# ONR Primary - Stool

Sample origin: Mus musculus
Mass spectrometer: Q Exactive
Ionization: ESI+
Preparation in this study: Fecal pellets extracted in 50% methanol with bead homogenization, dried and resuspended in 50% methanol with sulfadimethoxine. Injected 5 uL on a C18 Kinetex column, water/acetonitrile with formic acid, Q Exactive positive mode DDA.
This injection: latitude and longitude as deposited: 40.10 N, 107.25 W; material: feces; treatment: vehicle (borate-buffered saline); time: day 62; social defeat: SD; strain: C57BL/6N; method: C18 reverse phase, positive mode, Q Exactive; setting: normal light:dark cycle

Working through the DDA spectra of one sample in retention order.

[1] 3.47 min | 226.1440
{109.1015, 100} "C8H13+"; {226.1445, 76} "C12H20NO3+ (precursor)"; {123.1170, 57} "C9H15+"; {76.0395, 52} "C2H6NO2+"; {107.0858, 31} "C8H11+";
{151.1128, 13} "C10H15O+ loss of C2H5NO2"; {180.1386, 12} "C11H18NO+ loss of CH2O2"; {86.0966, 11}; {67.0547, 9} "C5H7+"; {81.0704, 9} "C6H9+";
{190.0844, 6}; {126.9889, 6}
Identity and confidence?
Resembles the [M+H]+ spectrum of *N=CC(=O)O with * = one 8:1 acyl chain (m/z 198.1125); the precursor differs by +C2H4. (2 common, 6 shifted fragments) So [M+H]+ of C12H19NO3. Treat the relationship as a lead only.

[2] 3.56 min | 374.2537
{374.2546, 100} "C19H36NO6+ (precursor)"; {135.1169, 45} "C10H15+"; {85.0286, 18} "C4H5O2+"; {297.1692, 18} "C16H25O5+ loss of C3H11NO"; {60.0812, 16} "C3H10N+";
{153.1277, 14} "C10H17O+"; {107.0855, 12} "C8H11+"; {97.0651, 11} "C6H9O+"; {69.0703, 7} "C5H9+"; {93.0701, 6} "C7H9+";
{127.1116, 5} "C8H15O+"; {171.1383, 5} "C10H19O2+"; {109.1015, 4} "C8H13+"; {81.0700, 4} "C6H9+"; {71.0497, 4} "C4H7O+";
{144.1028, 4} "C7H14NO2+"; {67.0547, 3} "C5H7+"; {149.1329, 3} "C11H17+"; {358.3151, 3}; {179.9505, 3}
Best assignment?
C19H36NO6+; most likely C19H35NO6 as [M+H]+. No structure assigned. Likely class: Fatty Acyls. (p = 0.91)

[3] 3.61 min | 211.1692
{121.1012, 100} "C9H13+ loss of C4H10O2"; {125.0960, 63} "C8H13O+ loss of C5H10O"; {71.0495, 52} "C4H7O+"; {57.0340, 48} "C3H5O+"; {107.0857, 44} "C8H11+";
{139.1119, 41} "C9H15O+ loss of C4H8O"; {81.0701, 33} "C6H9+"; {193.1588, 30} "C13H21O+ loss of H2O"; {123.1169, 28} "C9H15+ loss of C4H8O2"; {211.1695, 28} "C13H23O2+ (precursor)";
{175.1490, 28} "C13H19+ loss of 2 H2O"; {93.0699, 26} "C7H9+"; {95.0856, 17} "C7H11+"; {119.0856, 17}; {137.1326, 12} "C10H17+ loss of C3H6O2";
{135.1171, 10} "C10H15+ loss of C3H8O2"; {133.1012, 5} "C10H13+ loss of C3H10O2"; {155.0863, 5}; {97.0650, 5} "C6H9O+"; {105.0704, 4} "C8H9+";
{69.0704, 4} "C5H9+"; {137.0960, 4} "C9H13O+ loss of C4H10O"
What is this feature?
C13H23O2+; most likely C13H22O2 as [M+H]+. No structure assigned. (p = 0.86)

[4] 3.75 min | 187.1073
{70.0655, 100} "C4H8N+"; {187.1113, 36}; {100.1121, 23} "C6H14N+ loss of C2HNO3"; {88.0215, 15}; {145.1013, 15};
{60.0447, 7} "C2H6NO+"; {159.1166, 7}; {131.0855, 7}; {83.0858, 5} "C6H11+"; {126.1286, 4};
{73.0525, 3}
Best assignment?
C8H15N2O3+; most likely C8H14N2O3 as [M+H]+. No structure assigned. (p = 0.93).
Structure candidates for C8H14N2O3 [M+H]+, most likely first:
  H-pro-ala-oh, CC(NC(=O)C1CCCN1)C(=O)O (18%)
  other (82%)

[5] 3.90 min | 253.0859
{211.0753, 100} "C14H11O2+ loss of C2H2O"; {253.0853, 73} "C16H13O3+ (precursor)"; {135.1795, 8}; {147.8173, 7}; {189.2440, 6}
Annotation?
The ion is C16H13O3+. (p = 0.95).
Structure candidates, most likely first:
  (9-oxo-10H-anthracen-2-yl) acetate, CC(=O)Oc1ccc2c(c1)C(=O)c1ccccc1C2 as [M+H]+ (11%)
  (4-acetyloxy-3-phenylphenyl) acetate, CC(=O)Oc1ccc(OC(C)=O)c(-c2ccccc2)c1 as [M+H-H2O]+ (4%)
  1-(7-acetyldibenzofuran-3-yl)ethanone, CC(=O)c1ccc2c(c1)oc1cc(C(C)=O)ccc12 as [M+H]+ (4%)
  other (81%)

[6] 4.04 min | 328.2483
{142.1228, 100} "C8H16NO+"; {196.1335, 92} "C11H18NO2+"; {99.0806, 81} "C6H11O+"; {214.1442, 69} "C11H20NO3+"; {71.0860, 47} "C5H11+";
{139.1120, 29} "C9H15O+"; {328.2484, 27} "C18H34NO4+ (precursor)"; {212.1642, 15} "C12H22NO2+"; {109.1010, 12} "C8H13+"; {293.2109, 11} "C18H29O3+ loss of H2O + NH3";
{156.1390, 11} "C9H18NO+"; {189.1125, 10} "C9H17O4+"; {173.1179, 10} "C9H17O3+"; {100.1123, 10} "C6H14N+"; {310.2361, 10};
{70.0291, 10} "C3H4NO+"; {178.1241, 9}; {73.9764, 7}; {133.1013, 6} "C10H13+"; {146.8590, 6};
{54.0391, 5}
Annotation?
The ion is C18H34NO4+. (p = 0.99)

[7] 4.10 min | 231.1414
{135.1169, 100} "C10H15+ loss of C2H8O2S"; {69.0703, 83} "C5H9+"; {153.1275, 55} "C10H17O+ loss of C2H6OS"; {61.0112, 48} "C2H5S+"; {107.0855, 46} "C8H11+";
{97.0648, 39} "C6H9O+"; {93.0699, 31} "C7H9+"; {95.0857, 30} "C7H11+"; {81.0701, 27} "C6H9+"; {83.0857, 21} "C6H11+";
{231.1406, 15} "C12H23O2S+ (precursor)"; {109.1014, 13} "C8H13+"; {111.1169, 13} "C8H15+"; {111.0808, 11} "C7H11O+"; {67.0546, 9} "C5H7+";
{55.0548, 9} "C4H7+"; {57.0341, 8} "C3H5O+"; {73.0288, 5} "C3H5O2+"; {171.1377, 5} "C10H19O2+ loss of C2H4S"; {79.0546, 5} "C6H7+";
{71.0495, 4} "C4H7O+"; {57.0703, 4} "C4H9+"
Identity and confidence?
The ion is C12H23O2S+. (p = 0.99)

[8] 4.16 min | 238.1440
{121.1013, 100} "C9H13+"; {135.1170, 34} "C10H15+"; {76.0396, 27} "C2H6NO2+"; {238.1441, 17} "C13H20NO3+ (precursor)"; {163.1119, 14} "C11H15O+ loss of C2H5NO2";
{107.0856, 13} "C8H11+"; {79.0600, 3}
Best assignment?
The ion is C13H20NO3+. (p = 0.99)

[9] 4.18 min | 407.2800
{371.2581, 100} "C24H35O3+ loss of 2 H2O"; {353.2473, 78} "C24H33O2+ loss of 3 H2O"; {159.1172, 62} "C12H15+"; {372.2624, 61}; {219.1751, 55} "C15H23O+";
{95.0855, 45} "C7H11+"; {173.1329, 44} "C13H17+"; {354.2539, 41}; {175.1119, 36} "C12H15O+"; {161.1320, 35} "C12H17+";
{157.1012, 34} "C12H13+"; {161.0961, 32} "C11H13O+"; {133.1013, 32} "C10H13+"; {81.0702, 29} "C6H9+"; {119.0856, 29} "C9H11+";
{107.0858, 28} "C8H11+"; {336.2399, 28}; {145.1013, 28} "C11H13+"; {177.1277, 28} "C12H17O+"; {213.1635, 27} "C16H21+";
{131.0854, 27} "C10H11+"; {335.2374, 27} "C24H31O+ loss of H8O4"
Best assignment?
The ion is C24H39O5+. Likely class: Steroids and steroid derivatives. (p = 1.00)

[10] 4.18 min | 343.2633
{343.2640, 100} "C23H35O2+ (precursor)"; {325.2526, 88} "C23H33O+ loss of H2O"; {175.1481, 73} "C13H19+"; {213.1638, 37} "C16H21+"; {307.2427, 34} "C23H31+ loss of 2 H2O";
{149.1327, 33} "C11H17+"; {199.1482, 32} "C15H19+"; {147.1169, 29} "C11H15+"; {107.0854, 26} "C8H11+"; {119.0858, 12} "C9H11+";
{161.1327, 11} "C12H17+"; {105.0699, 11} "C8H9+"; {201.1640, 11} "C15H21+"; {93.0700, 11} "C7H9+"; {145.1012, 10} "C11H13+";
{95.0855, 9} "C7H11+"; {121.1017, 9} "C9H13+"; {135.1169, 8} "C10H15+"; {79.0546, 7} "C6H7+"; {197.1330, 7} "C15H17+";
{297.2200, 7}; {163.1488, 7} "C12H19+"
Best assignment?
The ion is C23H35O2+. (p = 1.00).
Structure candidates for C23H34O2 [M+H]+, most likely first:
  CC12CCC(O)CC1CCC1C2CCC23CC4CC4C(=O)C2CCC13 (23%)
  CC12CCC(O)CC1=CCC1C2CCC2(C)C1CC1CCCC(=O)C12 (7%)
  C#CC1(O)CCC2(C)C(CCC3C2CCC2(C)C(C(C)=O)CCC32)C1 (4%)
  other (66%)

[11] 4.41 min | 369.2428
{369.2426, 100} "C24H33O3+ (precursor)"; {351.2324, 86} "C24H31O2+ loss of H2O"; {323.2370, 84} "C23H31O+ loss of CH2O2"; {209.1328, 56} "C16H17+"; {229.1589, 38} "C16H21O+";
{227.1434, 37} "C16H19O+"; {213.1640, 36} "C16H21+"; {333.2213, 26} "C24H29O+ loss of 2 H2O"; {199.1483, 22} "C15H19+"; {107.0857, 22} "C8H11+";
{145.1013, 21} "C11H13+"; {307.2058, 20}; {159.1171, 16} "C12H15+"; {93.0701, 16} "C7H9+"; {119.0857, 15} "C9H11+";
{95.0855, 15} "C7H11+"; {171.1169, 14} "C13H15+"; {133.1014, 12} "C10H13+"; {259.1696, 12} "C17H23O2+"; {157.1013, 12} "C12H13+";
{241.1592, 11} "C17H21O+"; {197.1326, 10} "C15H17+"
What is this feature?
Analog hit: 3-alpha-7-beta-12-keto | CC(CCC(=O)O)C1CCC2C3C(O)CC4CC(O)CCC4(C)C3CC(=O)C12C | [M+H-2H2O]+ | delta -2.0157 | -H2. 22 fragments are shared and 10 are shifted. Ion formula C24H33O3+. The scaffold is a hypothesis.

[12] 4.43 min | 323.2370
{323.2365, 100} "C23H31O+ (precursor)"; {213.1640, 32} "C16H21+"; {145.1014, 25} "C11H13+"; {107.0856, 17} "C8H11+"; {95.0855, 8} "C7H11+";
{159.1169, 8} "C12H15+"; {295.2379, 7}; {93.0700, 6} "C7H9+"; {157.1016, 6} "C12H13+"; {81.0702, 6} "C6H9+";
{121.1016, 5} "C9H13+"; {229.1589, 5} "C16H21O+ loss of C7H10"; {133.0654, 5} "C9H9O+"; {109.1015, 5} "C8H13+"; {209.1335, 5} "C16H17+";
{119.0858, 5} "C9H11+"; {143.0854, 5} "C11H11+"; {199.1489, 5} "C15H19+"; {164.8970, 4}; {214.9557, 4};
{96.8762, 4}; {83.0496, 4} "C5H7O+"
Identity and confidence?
The ion is C23H31O+. (p = 0.97)

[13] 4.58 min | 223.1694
{149.1328, 100} "C11H17+ loss of C3H6O2"; {107.0857, 54} "C8H11+"; {109.1014, 42} "C8H13+"; {95.0856, 41} "C7H11+"; {223.1686, 31} "C14H23O2+ (precursor)";
{121.1014, 30} "C9H13+"; {205.1591, 29} "C14H21O+ loss of H2O"; {177.1641, 18} "C13H21+ loss of CH2O2"; {93.0700, 15} "C7H9+"; {135.1168, 12} "C10H15+ loss of C4H8O2";
{83.0857, 11} "C6H11+"; {187.1482, 10} "C14H19+ loss of 2 H2O"; {81.0700, 10} "C6H9+"; {69.0704, 9} "C5H9+"; {163.1122, 7} "C11H15O+ loss of C3H8O";
{147.1172, 7} "C11H15+ loss of C3H8O2"; {67.0546, 7} "C5H7+"; {97.0652, 5} "C6H9O+"; {55.0548, 5} "C4H7+"; {145.1018, 5} "C11H13+ loss of C3H10O2";
{123.1170, 3} "C9H15+"; {149.0968, 3} "C10H13O+ loss of C4H10O"
What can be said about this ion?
Level 3: related to the [M+H-H2O]+ ion of Walleminone, C=C1CC(O)C(O)C(C)C(=O)CC2C1CC2(C)C, with -C (-12.0000 Da). 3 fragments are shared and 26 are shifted. That gives C14H23O2+. Treat the relationship as a lead only.

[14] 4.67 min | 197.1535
{57.0340, 100} "C3H5O+"; {155.0855, 95}; {169.1014, 84}; {125.0965, 74} "C8H13O+ loss of C4H8O"; {107.0857, 70} "C8H11+ loss of C4H10O2";
{182.1090, 65}; {56.9654, 56}; {93.0703, 25} "C7H9+"; {81.0700, 22} "C6H9+"; {123.1171, 21} "C9H15+ loss of C3H6O2";
{121.1017, 19} "C9H13+ loss of C3H8O2"; {105.0706, 14} "C8H9+ loss of C4H12O2"; {161.1324, 13} "C12H17+ loss of 2 H2O"; {153.0139, 12}; {91.0542, 11} "C7H7+";
{55.0548, 11} "C4H7+"; {85.0656, 11} "C5H9O+"; {67.0547, 10} "C5H7+"; {51.9223, 9}
What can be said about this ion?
The ion is C12H21O2+. (p = 0.98).
Structure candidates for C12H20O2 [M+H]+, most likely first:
  2,2,5-trimethyl-6-propanoylcyclohexan-1-one, CCC(=O)C1C(=O)C(C)(C)CCC1C (13%)
  [8-(hydroxymethyl)-4-tricyclo[5.2.1.02,6]decanyl]methanol, OCC1CC2C3CC(CO)C(C3)C2C1 (4%)
  other (83%)

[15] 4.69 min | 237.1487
{181.0862, 100} "C10H13O3+ loss of C4H8"; {135.0805, 67} "C9H11O+"; {237.1462, 43} "C14H21O3+ (precursor)"; {177.1274, 19} "C12H17O+ loss of C2H4O2"; {215.1200, 16};
{224.1250, 13}; {159.1169, 12} "C12H15+ loss of C2H6O3"; {206.1144, 11}; {95.0859, 7} "C7H11+"; {191.1429, 6} "C13H19O+ loss of CH2O2";
{195.1378, 5} "C12H19O2+ loss of C2H2O"; {69.0702, 5} "C5H9+"; {219.1381, 5} "C14H19O2+ loss of H2O"; {203.1000, 4}; {81.0703, 4} "C6H9+";
{121.0653, 4}; {109.0649, 4}; {119.0856, 4}; {121.1018, 3}; {107.0853, 3};
{173.1336, 3}; {182.0909, 3}
What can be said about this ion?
The ion is C14H21O3+. (p = 1.00)

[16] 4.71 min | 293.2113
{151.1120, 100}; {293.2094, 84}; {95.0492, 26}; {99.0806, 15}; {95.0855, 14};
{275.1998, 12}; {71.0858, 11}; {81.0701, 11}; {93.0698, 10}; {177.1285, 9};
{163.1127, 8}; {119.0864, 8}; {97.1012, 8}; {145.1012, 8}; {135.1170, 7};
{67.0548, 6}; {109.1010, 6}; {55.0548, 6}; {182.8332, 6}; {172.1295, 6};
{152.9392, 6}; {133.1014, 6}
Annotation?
No annotation.

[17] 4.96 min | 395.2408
{395.2409, 100} "C20H36NaO6+ (precursor)"; {335.2183, 44} "C18H32NaO4+ loss of C2H4O2"; {95.0856, 19} "C7H11+"; {107.0855, 18} "C8H11+"; {145.1013, 16} "C11H13+";
{135.1173, 9} "C10H15+"; {159.1172, 8} "C12H15+"; {119.0856, 8} "C9H11+"; {211.1473, 7}; {121.1013, 7} "C9H13+";
{199.1494, 6}; {133.1016, 6} "C10H13+"; {93.0703, 6} "C7H9+"; {157.1013, 6} "C12H13+"; {109.1015, 5} "C8H13+";
{187.1484, 5} "C14H19+"; {201.1623, 5}; {81.0703, 5} "C6H9+"; {227.1807, 5} "C17H23+"; {161.1320, 4} "C12H17+";
{237.1610, 4}; {113.0966, 4} "C7H13O+"
Annotation?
C20H36NaO6+; most likely C20H36O6 as [M+Na]+. No structure assigned. (p = 0.92)

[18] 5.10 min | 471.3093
{471.3098, 100} "C29H43O5+ (precursor)"; {187.1488, 28} "C14H19+"; {119.0855, 27} "C9H11+"; {173.1325, 27} "C13H17+"; {107.0853, 19} "C8H11+";
{453.3018, 14} "C29H41O4+ loss of H2O"; {145.1016, 14} "C11H13+"; {147.1171, 13} "C11H15+"; {121.1014, 13} "C9H13+"; {159.1163, 12} "C12H15+";
{95.0857, 12} "C7H11+"; {407.2945, 11} "C28H39O2+ loss of CH2O2 + H2O"; {175.1489, 11} "C13H19+"; {201.1644, 11} "C15H21+"; {93.0702, 10} "C7H9+";
{81.0701, 10} "C6H9+"; {185.1326, 10} "C14H17+"; {233.1543, 9} "C15H21O2+"; {247.1694, 9} "C16H23O2+"; {217.1595, 8} "C15H21O+";
{149.1329, 8} "C11H17+"; {161.1317, 8} "C12H17+"
What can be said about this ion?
Ion formula probably C29H43O5+. (p = 0.50)

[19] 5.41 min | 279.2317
{95.0856, 100} "C7H11+"; {81.0702, 94} "C6H9+"; {67.0546, 65} "C5H7+"; {109.1011, 40} "C8H13+"; {123.1171, 28} "C9H15+";
{135.1172, 25} "C10H15+"; {93.0701, 24} "C7H9+"; {69.0702, 23} "C5H9+"; {121.1011, 23} "C9H13+"; {261.2216, 20} "C18H29O+ loss of H2O";
{147.1172, 20} "C11H15+"; {119.0857, 18} "C9H11+"; {131.0854, 16} "C10H11+"; {133.1009, 11} "C10H13+"; {107.0857, 10} "C8H11+";
{79.0547, 9} "C6H7+"; {91.0543, 9} "C7H7+"; {183.1180, 8}; {173.1328, 8}; {83.0856, 8} "C6H11+";
{197.1325, 8}; {161.1330, 8} "C12H17+"
Identity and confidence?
C18H30O2, seen as [M+H]+: FA 18:3.

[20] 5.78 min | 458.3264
{458.3290, 100} "C28H44NO4+ (precursor)"; {440.3161, 16} "C28H42NO3+ loss of H2O"; {70.0655, 3} "C4H8N+"; {81.0700, 3} "C6H9+"; {121.1012, 2} "C9H13+";
{129.9482, 1}
Which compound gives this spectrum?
The ion is C28H44NO4+. (p = 0.94).
Structure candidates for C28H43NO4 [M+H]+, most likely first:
  CCOC(=O)c1cnc(CC(C)C2CCC3C4CCC5CC(C)(O)CCC5C4CCC23C)o1 (11%)
  C=C(C)CNC(=O)c1ccc(OCCC(O)C(C)C2CCC(C)C3CCC(C)OCC32)cc1 (6%)
  other (83%)

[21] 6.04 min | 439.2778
{439.2778, 100} "C21H40N2NaO6+ (precursor)"; {352.2458, 17} "C18H35NNaO4+ loss of C3H5NO2"; {128.0318, 15} "C3H7NNaO3+"; {421.2670, 6} "C21H38N2NaO5+ loss of H2O"; {281.0680, 3};
{222.2215, 3} "C15H28N+"; {110.0213, 3} "C3H5NNaO2+"; {162.0936, 3}; {380.2030, 3}; {65.0960, 3};
{95.0861, 2} "C7H11+"; {102.9040, 2}
Which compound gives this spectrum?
C21H40N2NaO6+; most likely C21H40N2O6 as [M+Na]+. No structure assigned. Likely class: Carboxylic acids and derivatives. (p = 0.95).
Structure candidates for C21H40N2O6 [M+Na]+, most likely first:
  CCCCCCCCCCCCCC(O)CC(=O)NCC(=O)NC(CO)C(=O)O (in silico) (7%)
  CC(C)CCCCCCCCCCC(O)CC(=O)NCC(=O)NC(CO)C(=O)O (in silico) (5%)
  other (88%)

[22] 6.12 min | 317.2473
{317.2476, 100} "C21H33O2+ (precursor)"; {137.0962, 38} "C9H13O+"; {281.2263, 37} "C21H29+ loss of 2 H2O"; {299.2362, 26} "C21H31O+ loss of H2O"; {111.0805, 25} "C7H11O+";
{98.9843, 24}; {187.1486, 15} "C14H19+"; {147.1170, 14} "C11H15+"; {173.1326, 13} "C13H17+"; {121.1012, 12} "C9H13+";
{161.1331, 12} "C12H17+"; {159.1171, 11} "C12H15+"; {145.1015, 11} "C11H13+"; {107.0855, 11} "C8H11+"; {81.0701, 11} "C6H9+";
{135.1166, 10} "C10H15+"; {95.0858, 9} "C7H11+"; {109.1013, 9} "C8H13+"; {123.1170, 8} "C9H15+"; {201.1629, 7};
{79.0545, 7} "C6H7+"; {188.9183, 6}
What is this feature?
C21H33O2+; most likely C21H32O2 as [M+H]+. No structure assigned. Likely class: Steroids and steroid derivatives. (p = 0.81).
Structure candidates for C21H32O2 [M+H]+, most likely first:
  5beta-pregnan-3,20-dione, CC(=O)C1CCC2C3CCC4CC(=O)CCC4(C)C3CCC12C (37%)
  CC1=C2CC(O)CCC2(C)C2CCC3(C)C(=O)C(C)CC3C2C1 (11%)
  CC1=C2CCC3C(CCC4(C)C3CCC4(C)O)C2(C)CCC1=O (5%)
  Aglawone, CC=C1C(=O)CC2C3CCC4CC(O)CCC4(C)C3CCC12C (4%)
  CC(=O)C1(C)CCC2C3CCC4CC(O)CCC45C(CC21C)C35 (4%)
  other (39%)

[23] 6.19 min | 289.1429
{233.0807, 100} "C13H13O4+ loss of C4H8"; {289.1425, 71} "C17H21O4+ (precursor)"; {90.9767, 13}; {87.0359, 7}; {77.0806, 6};
{121.1014, 6} "C9H13+"; {89.9106, 6}
What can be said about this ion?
The ion is C17H21O4+. (p = 0.93)

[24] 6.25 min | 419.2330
{401.2214, 100} "C26H29N2O2+ loss of H2O"; {419.2336, 53} "C26H31N2O3+ (precursor)"; {386.1996, 33} "C25H26N2O2+•"; {373.2285, 7} "C25H29N2O+ loss of CH2O2"; {194.9766, 5};
{58.0173, 4}
Annotation?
The ion is C26H31N2O3+. (p = 0.95)

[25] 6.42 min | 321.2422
{321.2414, 100} "C20H33O3+ (precursor)"; {179.1431, 19} "C12H19O+"; {123.0804, 16} "C8H11O+"; {151.1118, 8} "C10H15O+"; {265.1800, 6} "C16H25O3+ loss of C4H8";
{317.2082, 4}; {302.6815, 4}; {129.9187, 3}
Annotation?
The ion is C20H33O3+. (p = 0.99)

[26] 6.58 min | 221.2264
{95.0856, 100} "C7H11+"; {81.0701, 87} "C6H9+"; {109.1013, 65} "C8H13+"; {67.0547, 48} "C5H7+"; {123.1167, 34} "C9H15+ loss of C7H14";
{221.2262, 31} "C16H29+ (precursor)"; {137.1329, 26} "C10H17+ loss of C6H12"; {107.0854, 18} "C8H11+"; {69.0702, 17} "C5H9+"; {151.1487, 15} "C11H19+ loss of C5H10";
{161.1326, 15}; {119.0856, 14}; {165.1640, 13} "C12H21+ loss of C4H8"; {93.0702, 13} "C7H9+"; {57.0704, 12} "C4H9+";
{83.0857, 8} "C6H11+"; {121.1013, 7} "C9H13+"; {133.1015, 6}; {203.1802, 6}; {156.9699, 6};
{175.1480, 5}; {147.1169, 5}
What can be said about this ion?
The ion is C16H29+. (p = 1.00)

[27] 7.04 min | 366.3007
{366.2994, 100} "C22H40NO3+ (precursor)"; {348.2909, 41} "C22H38NO2+ loss of H2O"; {70.0656, 7} "C4H8N+"; {351.1847, 6}; {121.1008, 5} "C9H13+";
{308.1595, 5}; {195.8240, 5}; {81.0702, 5} "C6H9+"; {158.9051, 4}; {149.1319, 4} "C11H17+";
{128.9328, 4}; {152.8354, 4}; {95.0854, 4} "C7H11+"; {69.0701, 4} "C5H9+"; {83.0860, 4} "C6H11+"
Identity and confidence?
The ion is C22H40NO3+. (p = 1.00)

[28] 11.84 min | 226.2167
{226.2171, 100} "C14H28NO+ (precursor)"; {184.2058, 40} "C12H26N+ loss of C2H2O"; {69.0703, 23} "C5H9+"; {83.0857, 12} "C6H11+"; {60.0448, 12} "C2H6NO+";
{97.1014, 12} "C7H13+"; {90.9767, 8}; {55.0548, 6} "C4H7+"; {116.1136, 5}; {151.9254, 5}
What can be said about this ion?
The ion is C14H28NO+. (p = 1.00)
